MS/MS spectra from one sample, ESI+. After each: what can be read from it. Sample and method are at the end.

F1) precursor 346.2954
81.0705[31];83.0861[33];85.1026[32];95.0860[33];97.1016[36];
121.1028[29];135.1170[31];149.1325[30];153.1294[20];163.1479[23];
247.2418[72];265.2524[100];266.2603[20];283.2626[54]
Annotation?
Ion C19H40NO4+, likely [M+NH4]+ of C19H36O4; structure open. Class: Fatty Acyls. Retention 341 s.
Peak formulas, by exact mass: 265.2524: C18H33O+ loss of CH7NO3; 247.2418: C18H31+ loss of CH9NO4; 163.1479: C12H19+; 149.1325: C11H17+; 135.1170: C10H15+; 97.1016: C7H13+; 95.0860: C7H11+; 83.0861: C6H11+; 81.0705: C6H9+

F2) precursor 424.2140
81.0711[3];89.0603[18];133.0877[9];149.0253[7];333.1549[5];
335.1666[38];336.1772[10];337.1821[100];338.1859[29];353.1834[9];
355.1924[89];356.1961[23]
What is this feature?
Not annotated. Retention 341 s.

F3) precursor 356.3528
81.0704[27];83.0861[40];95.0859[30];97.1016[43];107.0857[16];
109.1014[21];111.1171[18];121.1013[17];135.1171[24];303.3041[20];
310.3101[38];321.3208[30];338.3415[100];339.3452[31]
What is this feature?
Ion C22H46NO2+, likely [M+H]+ of C22H45NO2; structure open. Retention 343 s.
Peak formulas, by exact mass: 338.3415: C22H44NO+ loss of H2O; 310.3101: C20H40NO+ loss of C2H6O; 135.1171: C10H15+; 121.1013: C9H13+; 111.1171: C8H15+; 109.1014: C8H13+; 107.0857: C8H11+; 97.1016: C7H13+; 95.0859: C7H11+; 83.0861: C6H11+; 81.0704: C6H9+

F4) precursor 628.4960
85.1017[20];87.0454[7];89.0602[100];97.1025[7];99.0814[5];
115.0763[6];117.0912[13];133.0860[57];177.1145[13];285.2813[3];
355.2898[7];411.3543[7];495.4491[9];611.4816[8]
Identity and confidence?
Ion C32H70NO10+, likely [M+NH4]+ of C32H66O10; structure open. Class: Organooxygen compounds. Retention 346 s.
Peak formulas, by exact mass: 133.0860: C6H13O3+; 117.0912: C6H13O2+; 115.0763: C6H11O2+; 99.0814: C6H11O+; 97.1025: C7H13+; 89.0602: C4H9O2+; 87.0454: C4H7O2+; 85.1017: C6H13+
Candidates for C32H66O10 [M+NH4]+, with the chance of each: CCCCCCCCCCCCCCOCCOCCOCCOCCOCCOCCOCCOCCOCCO (0.50); not listed (0.50)

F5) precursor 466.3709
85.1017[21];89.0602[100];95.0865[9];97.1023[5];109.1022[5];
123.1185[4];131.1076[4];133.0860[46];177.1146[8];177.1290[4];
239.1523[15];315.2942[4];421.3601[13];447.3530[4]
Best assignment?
Ion C24H52NO7+, likely [M+NH4]+ of C24H48O7; structure open. Retention 349 s.
Peak formulas, by exact mass: 239.1523: C13H21NO3+•; 109.1022: C8H13+; 97.1023: C7H13+; 95.0865: C7H11+; 85.1017: C6H13+

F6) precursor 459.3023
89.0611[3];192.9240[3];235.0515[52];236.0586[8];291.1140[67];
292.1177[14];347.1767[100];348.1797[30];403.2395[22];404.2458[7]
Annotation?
Ion C28H44O3P+, likely [M+H]+ of C28H43O3P; structure open. Retention 365 s.
Peak formulas, by exact mass: 403.2395: C24H36O3P+ loss of C4H8; 347.1767: C20H28O3P+; 291.1140: C16H20O3P+; 235.0515: C12H12O3P+
Candidates for C28H43O3P [M+H]+, with the chance of each: bis(2,4-ditert-butylphenyl) hydrogen phosphite, CC(C)(C)c1ccc(OP(O)Oc2ccc(C(C)(C)C)cc2C(C)(C)C)c(C(C)(C)C)c1 (0.49); bis(3,5-ditert-butylphenyl) hydrogen phosphite, CC(C)(C)c1cc(OP(O)Oc2cc(C(C)(C)C)cc(C(C)(C)C)c2)cc(C(C)(C)C)c1 (0.03); bis(3,4-ditert-butylphenyl) hydrogen phosphite, CC(C)(C)c1ccc(OP(O)Oc2ccc(C(C)(C)C)c(C(C)(C)C)c2)cc1C(C)(C)C (0.03); not listed (0.45)

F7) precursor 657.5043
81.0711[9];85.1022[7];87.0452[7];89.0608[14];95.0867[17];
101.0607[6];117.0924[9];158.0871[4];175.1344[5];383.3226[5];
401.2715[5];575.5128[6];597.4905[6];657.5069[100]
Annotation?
Tentative composition C39H70NaO6+. Retention 370 s.
Peak formulas, by exact mass: 657.5069: precursor; 175.1344: C9H19O3+; 117.0924: C6H13O2+; 101.0607: C5H9O2+; 95.0867: C7H11+; 87.0452: C4H7O2+; 85.1022: C6H13+; 81.0711: C6H9+

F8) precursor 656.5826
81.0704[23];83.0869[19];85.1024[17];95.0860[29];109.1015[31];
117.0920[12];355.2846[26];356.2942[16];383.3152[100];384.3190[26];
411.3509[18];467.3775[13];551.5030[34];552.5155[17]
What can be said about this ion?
Ion C39H78NO6+, likely [M+NH4]+ of C39H74O6; structure open. Class: Glycerolipids. Retention 382 s.
Peak formulas, by exact mass: 552.5155: C38H66NO+; 551.5030: C35H67O4+; 411.3509: C25H47O4+; 383.3152: C23H43O4+; 355.2846: C21H39O4+; 117.0920: C6H13O2+; 109.1015: C8H13+; 95.0860: C7H11+; 85.1024: C6H13+; 81.0704: C6H9+

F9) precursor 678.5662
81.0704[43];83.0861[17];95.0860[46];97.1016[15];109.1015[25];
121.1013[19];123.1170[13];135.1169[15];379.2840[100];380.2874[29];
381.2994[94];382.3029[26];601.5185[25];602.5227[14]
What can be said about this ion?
Tentative composition C41H76NO6+. Retention 383 s.
Peak formulas, by exact mass: 601.5185: C39H69O4+ loss of C2H7NO2; 381.2994: C23H41O4+; 379.2840: C23H39O4+; 135.1169: C10H15+; 123.1170: C9H15+; 121.1013: C9H13+; 109.1015: C8H13+; 97.1016: C7H13+; 95.0860: C7H11+; 83.0861: C6H11+; 81.0704: C6H9+

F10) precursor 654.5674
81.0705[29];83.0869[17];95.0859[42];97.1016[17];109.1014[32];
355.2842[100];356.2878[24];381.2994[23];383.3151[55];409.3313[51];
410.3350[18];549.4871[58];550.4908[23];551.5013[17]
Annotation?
Ion C39H76NO6+, likely [M+NH4]+ of C39H72O6; structure open. Class: Glycerolipids. Retention 384 s.
Peak formulas, by exact mass: 549.4871: C35H65O4+; 409.3313: C25H45O4+; 383.3151: C23H43O4+; 381.2994: C23H41O4+; 355.2842: C21H39O4+; 109.1014: C8H13+; 97.1016: C7H13+; 95.0859: C7H11+; 81.0705: C6H9+

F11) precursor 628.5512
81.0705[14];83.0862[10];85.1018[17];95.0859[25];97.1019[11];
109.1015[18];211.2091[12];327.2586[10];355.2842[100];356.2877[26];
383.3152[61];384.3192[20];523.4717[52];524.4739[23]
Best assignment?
Ion C37H74NO6+, likely [M+NH4]+ of C37H70O6; structure open. Class: Glycerolipids. Retention 386 s.
Peak formulas, by exact mass: 523.4717: C33H63O4+; 383.3152: C23H43O4+; 355.2842: C21H39O4+; 109.1015: C8H13+; 97.1019: C7H13+; 95.0859: C7H11+; 85.1018: C6H13+; 83.0862: C6H11+; 81.0705: C6H9+

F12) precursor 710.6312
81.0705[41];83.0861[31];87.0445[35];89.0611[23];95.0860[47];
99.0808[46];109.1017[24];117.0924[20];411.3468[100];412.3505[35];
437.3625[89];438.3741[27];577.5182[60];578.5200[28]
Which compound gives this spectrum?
Ion formula C43H84NO6+; adduct and structure open. Class: Glycerolipids. Retention 394 s.
Peak formulas, by exact mass: 577.5182: C37H69O4+; 437.3625: C27H49O4+; 411.3468: C25H47O4+; 117.0924: C6H13O2+; 109.1017: C8H13+; 99.0808: C6H11O+; 95.0860: C7H11+; 87.0445: C4H7O2+; 83.0861: C6H11+; 81.0705: C6H9+

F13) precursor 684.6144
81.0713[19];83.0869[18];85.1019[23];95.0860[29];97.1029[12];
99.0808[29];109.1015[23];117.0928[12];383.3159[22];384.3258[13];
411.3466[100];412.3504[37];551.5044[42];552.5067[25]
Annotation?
[M+NH4]+ of TG 38:0, C41H78O6 (rule-based lipid annotation). Sum composition; the individual chains are not resolved. Retention 397 s.
Peak formulas, by exact mass: 551.5044: C35H67O4+; 411.3466: C25H47O4+; 383.3159: C23H43O4+; 109.1015: C8H13+; 99.0808: C6H11O+; 95.0860: C7H11+; 85.1019: C6H13+

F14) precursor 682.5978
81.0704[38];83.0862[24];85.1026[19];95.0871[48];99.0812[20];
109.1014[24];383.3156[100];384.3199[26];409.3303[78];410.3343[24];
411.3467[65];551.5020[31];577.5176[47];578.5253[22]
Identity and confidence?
Lipid: TG 38:1 (C41H76O6, [M+NH4]+). Sum composition; the individual chains are not resolved. Retention 398 s.
Peak formulas, by exact mass: 411.3467: C25H47O4+; 383.3156: C23H43O4+; 109.1014: C8H13+; 99.0812: C6H11O+; 83.0862: C6H11+; 81.0704: C6H9+

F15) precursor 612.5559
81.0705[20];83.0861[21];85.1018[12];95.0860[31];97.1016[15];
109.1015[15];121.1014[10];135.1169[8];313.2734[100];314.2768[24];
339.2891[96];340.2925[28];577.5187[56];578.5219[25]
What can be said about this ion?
Level 3: DG 16:0_18:1 | C37H70O5 | [M+NH4]+. Double-bond positions are not determined. Retention 401 s.
Peak formulas, by exact mass: 577.5187: C37H69O4+ loss of H2O + NH3; 339.2891: C21H39O3+; 313.2734: C19H37O3+; 135.1169: C10H15+; 121.1014: C9H13+; 109.1015: C8H13+; 97.1016: C7H13+; 95.0860: C7H11+; 85.1018: C6H13+; 83.0861: C6H11+; 81.0705: C6H9+

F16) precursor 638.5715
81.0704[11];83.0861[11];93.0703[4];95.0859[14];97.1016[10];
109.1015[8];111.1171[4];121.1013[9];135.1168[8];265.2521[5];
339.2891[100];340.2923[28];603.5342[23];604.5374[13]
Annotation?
DG 18:1_18:1, C39H72O5, [M+NH4]+; diacylglycerol by its class-specific fragments. Double-bond positions are not determined. Retention 402 s.
Peak formulas, by exact mass: 603.5342: C39H71O4+ loss of H2O + NH3; 339.2891: C21H39O3+; 135.1168: C10H15+; 121.1013: C9H13+; 111.1171: C8H15+; 109.1015: C8H13+; 97.1016: C7H13+; 95.0859: C7H11+; 93.0703: C7H9+; 83.0861: C6H11+; 81.0704: C6H9+

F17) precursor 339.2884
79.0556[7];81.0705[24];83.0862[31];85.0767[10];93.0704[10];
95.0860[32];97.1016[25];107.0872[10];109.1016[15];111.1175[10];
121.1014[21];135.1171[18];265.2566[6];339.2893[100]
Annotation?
Ion formula C21H39O3+; adduct and structure open. Possibly formed in the source. Co-elutes with F15, which gives this ion as a fragment: possibly formed in the source. Retention 404 s.
Peak formulas, by exact mass: 339.2893: precursor; 135.1171: C10H15+; 121.1014: C9H13+; 111.1175: C8H15+; 109.1016: C8H13+; 97.1016: C7H13+; 95.0860: C7H11+; 93.0704: C7H9+; 83.0862: C6H11+; 81.0705: C6H9+

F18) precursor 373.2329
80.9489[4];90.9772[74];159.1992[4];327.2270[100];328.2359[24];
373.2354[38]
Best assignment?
Unknown. Retention 428 s.

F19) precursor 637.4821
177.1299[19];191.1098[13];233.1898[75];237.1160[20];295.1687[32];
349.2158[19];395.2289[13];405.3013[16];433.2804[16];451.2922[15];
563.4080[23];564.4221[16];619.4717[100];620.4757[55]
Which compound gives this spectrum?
Not annotated. Retention 429 s.

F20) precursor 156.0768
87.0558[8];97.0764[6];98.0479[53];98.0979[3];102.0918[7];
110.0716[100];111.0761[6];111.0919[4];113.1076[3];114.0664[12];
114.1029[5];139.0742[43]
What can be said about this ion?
Ion C6H10N3O2+, likely [M+H]+ of C6H9N3O2; structure open. Retention 435 s.
Peak formulas, by exact mass: 139.0742: C6H9N3O+•; 114.0664: C4H8N3O+ loss of C2H2O; 110.0716: C5H8N3+ loss of CH2O2; 97.0764: C5H9N2+ loss of CHNO2; 87.0558: C3H7N2O+ loss of C3H3NO

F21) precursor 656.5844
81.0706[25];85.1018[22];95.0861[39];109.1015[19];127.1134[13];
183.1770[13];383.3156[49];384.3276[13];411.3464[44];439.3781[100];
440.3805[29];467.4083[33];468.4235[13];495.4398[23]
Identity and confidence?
Level 3: TG 36:0 | C39H74O6 | [M+NH4]+. Sum composition; the individual chains are not resolved. Retention 446 s.
Peak formulas, by exact mass: 439.3781: C27H51O4+; 411.3464: C25H47O4+; 383.3156: C23H43O4+; 109.1015: C8H13+; 95.0861: C7H11+; 85.1018: C6H13+; 81.0706: C6H9+

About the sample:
Listed for the study as a whole: Homo sapiens, environmental samples
Instrument: Orbitrap (Q-Exactive)
Preparation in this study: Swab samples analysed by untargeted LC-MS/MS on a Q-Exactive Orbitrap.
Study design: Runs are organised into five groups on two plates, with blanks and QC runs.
Material: swab
Repository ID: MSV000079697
